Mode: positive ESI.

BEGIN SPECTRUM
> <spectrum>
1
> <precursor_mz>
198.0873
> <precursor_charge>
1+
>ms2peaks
74.9314, 13; 83.0607, 8 C4H7N2+; 93.0453, 5 C5H5N2+; 95.0608, 7 C5H7N2+; 110.0719, 100 C5H8N3+ histidine immonium; 112.0400, 19; 152.0827, 17 C7H10N3O+; 156.0776, 19 C6H10N3O2+
198.0880, 6 C8H12N3O3+ precursor
END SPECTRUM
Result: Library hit: N-Acetylhistidine; C8H11N3O3; [M+H]+; CC(=O)NC(Cc1c[nH]cn1)C(=O)O. Class: Organic acids and derivatives > Carboxylic acids and derivatives. It comes off at 329 s. CE 35.

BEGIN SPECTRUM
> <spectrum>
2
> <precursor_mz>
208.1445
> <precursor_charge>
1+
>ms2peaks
59.0495, 4 C3H7O+; 72.0812, 100 C4H10N+; 84.9600, 5; 97.8655, 4; 144.0331, 8; 191.1187, 34 C11H15N2O+; 205.1099, 4
END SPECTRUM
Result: C11H18N3O+; most likely C11H17N3O as [M+H]+. No structure assigned. (p = 0.72). It comes off at 326 s. CE 35.

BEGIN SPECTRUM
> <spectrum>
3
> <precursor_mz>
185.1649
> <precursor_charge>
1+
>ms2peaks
57.0702, 5 C4H9+; 58.0655, 48 C3H8N+; 67.0544, 4 C5H7+; 81.0704, 36 C6H9+; 83.0495, 11 C5H7O+; 84.0813, 23 C5H10N+; 85.0652, 4 C5H9O+; 94.0655, 10 C6H8N+
95.0861, 7 C7H11+; 102.9688, 6; 112.0762, 80 C6H10NO+; 123.1174, 73 C9H15+; 168.1389, 16 C10H18NO+; 185.1656, 100 C10H21N2O+ precursor
END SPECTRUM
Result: The ion is C10H21N2O+. (p = 1.00). It comes off at 329 s. CE 35.

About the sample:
Organism or sample type: Vibrio cholerae
Acquired on: Thermo Fusion Orbitrap
Method: hilic pos
Material: bacterial cells
Strain: N16961 background
This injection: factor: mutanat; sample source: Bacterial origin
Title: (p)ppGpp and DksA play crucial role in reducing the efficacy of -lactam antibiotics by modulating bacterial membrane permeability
